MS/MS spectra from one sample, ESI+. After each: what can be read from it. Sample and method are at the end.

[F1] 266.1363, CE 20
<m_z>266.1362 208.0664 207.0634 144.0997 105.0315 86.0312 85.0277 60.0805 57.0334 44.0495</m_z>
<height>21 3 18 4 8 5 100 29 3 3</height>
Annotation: Ion formula C14H20NO4+; adduct and structure open. Estimated probability 0.99. Eluted at 386 s.
Fragment ions: 266.1362 = precursor | 207.0634 = C11H11O4+ (loss of C3H9N) | 85.0277 = C4H5O2+ | 60.0805 = C3H10N+

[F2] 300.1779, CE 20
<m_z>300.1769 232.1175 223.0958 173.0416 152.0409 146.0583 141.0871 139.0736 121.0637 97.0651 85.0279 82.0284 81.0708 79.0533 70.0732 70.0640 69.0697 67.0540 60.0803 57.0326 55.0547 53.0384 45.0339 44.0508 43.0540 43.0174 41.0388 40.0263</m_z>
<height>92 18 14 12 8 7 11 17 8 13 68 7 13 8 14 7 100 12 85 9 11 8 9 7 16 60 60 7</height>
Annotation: [M+H]+ of CAR 8:2;O, C15H25NO5 (rule-based lipid annotation). Eluted at 388 s.
Fragment ions: 300.1769 = precursor | 223.0958 = C12H15O4+ (loss of C3H11NO) | 146.0583 = C9H8NO+ | 139.0736 = C8H11O2+ | 121.0637 = C8H9O+ | 97.0651 = C6H9O+ | 85.0279 = C4H5O2+ | 82.0284 = C4H4NO+ | 79.0533 = C6H7+ | 70.0640 = C4H8N+ | 69.0697 = C5H9+ | 67.0540 = C5H7+ | 60.0803 = C3H10N+ | 57.0326 = C3H5O+ | 55.0547 = C4H7+ | 53.0384 = C4H5+ | 45.0339 = C2H5O+ | 43.0540 = C3H7+ | 43.0174 = C2H3O+ | 41.0388 = C3H5+

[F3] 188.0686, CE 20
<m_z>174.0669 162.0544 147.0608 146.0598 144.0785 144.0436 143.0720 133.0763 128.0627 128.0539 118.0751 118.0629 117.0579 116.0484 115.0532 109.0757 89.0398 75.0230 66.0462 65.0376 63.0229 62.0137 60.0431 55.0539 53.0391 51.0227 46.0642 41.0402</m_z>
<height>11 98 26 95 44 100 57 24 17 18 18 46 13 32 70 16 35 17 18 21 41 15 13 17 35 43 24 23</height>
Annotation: Ion formula C11H10NO2+; adduct and structure open. Estimated probability 0.99. Eluted at 390 s.
Fragment ions: 162.0544 = C9H8NO2+ (loss of C2H2) | 146.0598 = C9H8NO+ (loss of C2H2O) | 144.0436 = C9H6NO+ (loss of C2H4O) | 143.0720 = C10H9N+• | 116.0484 = C8H6N+ (loss of C3H4O2) | 115.0532 = C9H7+ (loss of C2H3NO2) | 65.0376 = C5H5+ | 63.0229 = C5H3+ | 53.0391 = C4H5+ | 51.0227 = C4H3+

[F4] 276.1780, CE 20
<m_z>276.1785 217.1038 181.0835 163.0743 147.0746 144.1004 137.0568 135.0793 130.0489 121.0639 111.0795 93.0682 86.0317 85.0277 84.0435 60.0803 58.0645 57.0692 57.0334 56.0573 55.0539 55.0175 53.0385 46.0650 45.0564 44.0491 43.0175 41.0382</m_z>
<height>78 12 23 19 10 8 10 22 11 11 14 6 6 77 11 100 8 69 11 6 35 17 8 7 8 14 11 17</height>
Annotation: Level 3: CAR 6:0;O | C13H25NO5 | [M+H]+. Eluted at 391 s.
Fragment ions: 276.1785 = precursor | 163.0743 = C10H11O2+ | 144.1004 = C7H14NO2+ | 135.0793 = C9H11O+ | 130.0489 = C5H8NO3+ | 121.0639 = C8H9O+ | 111.0795 = C7H11O+ | 93.0682 = C7H9+ | 85.0277 = C4H5O2+ | 84.0435 = C4H6NO+ | 60.0803 = C3H10N+ | 58.0645 = C3H8N+ | 57.0692 = C4H9+ | 57.0334 = C3H5O+ | 55.0539 = C4H7+ | 55.0175 = C3H3O+ | 53.0385 = C4H5+ | 46.0650 = C2H8N+ | 44.0491 = C2H6N+ | 43.0175 = C2H3O+ | 41.0382 = C3H5+

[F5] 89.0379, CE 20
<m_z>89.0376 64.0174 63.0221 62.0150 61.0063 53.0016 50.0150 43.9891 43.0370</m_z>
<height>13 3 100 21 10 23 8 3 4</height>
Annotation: Best ion formula, uncertain: C7H5+. Estimated probability 0.66. Co-elutes with F3, which gives this ion as a fragment: possibly formed in the source. Eluted at 391 s.
Fragment ions: 89.0376 = precursor | 63.0221 = C5H3+ (loss of C2H2)

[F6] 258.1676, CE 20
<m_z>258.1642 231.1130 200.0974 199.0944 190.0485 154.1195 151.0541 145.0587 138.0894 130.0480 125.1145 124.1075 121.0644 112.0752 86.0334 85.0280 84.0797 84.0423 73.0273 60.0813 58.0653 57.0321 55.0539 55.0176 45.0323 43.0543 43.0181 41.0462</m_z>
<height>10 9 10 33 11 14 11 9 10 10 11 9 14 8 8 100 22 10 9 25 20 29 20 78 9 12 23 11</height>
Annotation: CAR 6:1, C13H23NO4, [M+H]+; acylcarnitine by its class-specific fragments. Eluted at 392 s.
Fragment ions: 199.0944 = C10H15O4+ (loss of C3H9N) | 138.0894 = C8H12NO+ | 130.0480 = C5H8NO3+ | 121.0644 = C8H9O+ | 112.0752 = C6H10NO+ | 85.0280 = C4H5O2+ | 84.0797 = C5H10N+ | 73.0273 = C3H5O2+ | 60.0813 = C3H10N+ | 58.0653 = C3H8N+ | 57.0321 = C3H5O+ | 55.0539 = C4H7+ | 55.0176 = C3H3O+ | 45.0323 = C2H5O+ | 43.0543 = C3H7+ | 43.0181 = C2H3O+

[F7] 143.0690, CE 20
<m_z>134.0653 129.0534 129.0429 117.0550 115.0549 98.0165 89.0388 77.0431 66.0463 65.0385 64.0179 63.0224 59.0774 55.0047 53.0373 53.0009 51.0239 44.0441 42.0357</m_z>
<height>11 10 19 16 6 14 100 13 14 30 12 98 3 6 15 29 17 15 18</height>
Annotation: Ion formula C7H11O3+; adduct and structure open. Estimated probability 0.93. Eluted at 395 s.
Fragment ions: 129.0534 = C6H9O3+ (loss of CH2) | 89.0388 = C7H5+ (loss of 3 H2O) | 65.0385 = C5H5+ (loss of C2H6O3) | 63.0224 = C5H3+ (loss of C2H8O3) | 53.0373 = C4H5+ (loss of C3H6O3) | 53.0009 = C3HO+ (loss of C4H10O2)

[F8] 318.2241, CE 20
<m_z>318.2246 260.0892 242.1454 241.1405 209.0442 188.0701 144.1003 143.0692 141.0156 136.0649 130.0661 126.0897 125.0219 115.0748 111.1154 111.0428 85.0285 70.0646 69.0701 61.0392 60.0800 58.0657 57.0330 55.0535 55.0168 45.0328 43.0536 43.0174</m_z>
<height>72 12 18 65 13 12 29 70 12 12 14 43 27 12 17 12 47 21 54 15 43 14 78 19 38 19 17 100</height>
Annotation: Fragments are those of a acylcarnitine. Mass fits CAR 9:0;O, C16H31NO5, as [M+H]+. Eluted at 398 s.
Fragment ions: 318.2246 = precursor | 144.1003 = C7H14NO2+ | 143.0692 = C7H11O3+ | 126.0897 = C7H12NO+ | 125.0219 = C6H5O3+ | 115.0748 = C6H11O2+ | 111.1154 = C8H15+ | 111.0428 = C6H7O2+ | 85.0285 = C4H5O2+ | 70.0646 = C4H8N+ | 69.0701 = C5H9+ | 60.0800 = C3H10N+ | 57.0330 = C3H5O+ | 55.0535 = C4H7+ | 55.0168 = C3H3O+ | 45.0328 = C2H5O+ | 43.0536 = C3H7+ | 43.0174 = C2H3O+

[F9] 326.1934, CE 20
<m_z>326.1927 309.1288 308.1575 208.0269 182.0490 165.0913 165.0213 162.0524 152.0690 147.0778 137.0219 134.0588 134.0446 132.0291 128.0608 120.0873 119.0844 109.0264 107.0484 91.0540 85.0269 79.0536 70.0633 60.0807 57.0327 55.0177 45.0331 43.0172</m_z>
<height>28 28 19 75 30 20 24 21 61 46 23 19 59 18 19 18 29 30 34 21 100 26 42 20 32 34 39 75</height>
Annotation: Lipid: CAR 10:3;O (C17H27NO5, [M+H]+). Eluted at 404 s.
Fragment ions: 326.1927 = precursor | 152.0690 = C8H10NO2+ | 137.0219 = C7H5O3+ | 134.0588 = C8H8NO+ | 134.0446 = C4H8NO4+ | 132.0291 = C4H6NO4+ | 128.0608 = C10H8+• | 119.0844 = C9H11+ | 107.0484 = C7H7O+ | 91.0540 = C7H7+ | 85.0269 = C4H5O2+ | 79.0536 = C6H7+ | 60.0807 = C3H10N+ | 57.0327 = C3H5O+ | 55.0177 = C3H3O+ | 45.0331 = C2H5O+ | 43.0172 = C2H3O+

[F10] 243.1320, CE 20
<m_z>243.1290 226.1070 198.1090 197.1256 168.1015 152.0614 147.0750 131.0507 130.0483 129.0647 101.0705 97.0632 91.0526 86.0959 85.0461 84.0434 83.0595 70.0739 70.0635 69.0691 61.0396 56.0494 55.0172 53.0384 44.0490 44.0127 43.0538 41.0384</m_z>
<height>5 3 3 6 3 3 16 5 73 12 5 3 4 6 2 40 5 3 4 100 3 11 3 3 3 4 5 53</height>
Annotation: Likely formula C11H18N2O4 ([M+H]+, ion C11H19N2O4+). Likely class: Carboxylic acids and derivatives. Estimated probability 0.98. Eluted at 406 s.
Fragment ions: 147.0750 = C5H11N2O3+ (loss of C6H8O) | 130.0483 = C5H8NO3+ | 129.0647 = C5H9N2O2+ | 101.0705 = C4H9N2O+ | 86.0959 = C5H12N+ | 84.0434 = C4H6NO+ | 83.0595 = C4H7N2+ | 69.0691 = C5H9+ | 56.0494 = C3H6N+ | 44.0127 = CH2NO+ | 43.0538 = C3H7+ | 41.0384 = C3H5+

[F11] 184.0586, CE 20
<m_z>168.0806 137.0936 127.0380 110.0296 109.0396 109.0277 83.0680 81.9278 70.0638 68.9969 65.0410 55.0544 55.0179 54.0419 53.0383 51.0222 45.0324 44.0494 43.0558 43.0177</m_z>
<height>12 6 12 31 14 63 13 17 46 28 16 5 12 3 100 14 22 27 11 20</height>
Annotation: Ion formula C8H10NO4+; adduct and structure open. Estimated probability 0.94. Eluted at 406 s.
Candidates for C8H9NO4 [M+H]+, with the chance of each: 2-[(5-methylfuran-2-carbonyl)amino]acetic acid, Cc1ccc(C(=O)NCC(=O)O)o1, p=17% | 2-[(2-methylfuran-3-carbonyl)amino]acetic acid, Cc1occc1C(=O)NCC(=O)O, p=8% | something else, p=75%
Fragment ions: 127.0380 = C6H7O3+ (loss of C2H3NO) | 109.0277 = C6H5O2+ (loss of C2H5NO2) | 70.0638 = C4H8N+ | 68.9969 = C3HO2+ | 55.0544 = C4H7+ | 55.0179 = C3H3O+ | 53.0383 = C4H5+ | 51.0222 = C4H3+ | 45.0324 = C2H5O+ | 44.0494 = C2H6N+ | 43.0177 = C2H3O+

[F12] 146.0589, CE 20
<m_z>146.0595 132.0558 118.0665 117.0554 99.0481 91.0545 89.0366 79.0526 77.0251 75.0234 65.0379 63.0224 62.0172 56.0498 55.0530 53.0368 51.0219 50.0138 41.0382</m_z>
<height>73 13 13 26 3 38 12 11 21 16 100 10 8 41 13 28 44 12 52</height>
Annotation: Ion formula C9H8NO+; adduct and structure open. Estimated probability 0.99. Eluted at 408 s.
Fragment ions: 146.0595 = precursor | 91.0545 = C7H7+ (loss of C2HNO) | 77.0251 = C5H3N+• | 65.0379 = C5H5+ (loss of C4H3NO) | 63.0224 = C5H3+ (loss of C4H5NO) | 51.0219 = C4H3+ (loss of C5H5NO) | 50.0138 = C4H2+• | 41.0382 = C3H5+

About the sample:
Species: Homo sapiens
Acquired on: Bruker TIMS tof MS
Material: urine
Extract: FASP residue (concentrate)
Sample: chromatography: Reversed phase; Bruker Intensity Solo 1.8 C18-2 (2.1 × 100 mm 1.8 μm 90 Å)
Project: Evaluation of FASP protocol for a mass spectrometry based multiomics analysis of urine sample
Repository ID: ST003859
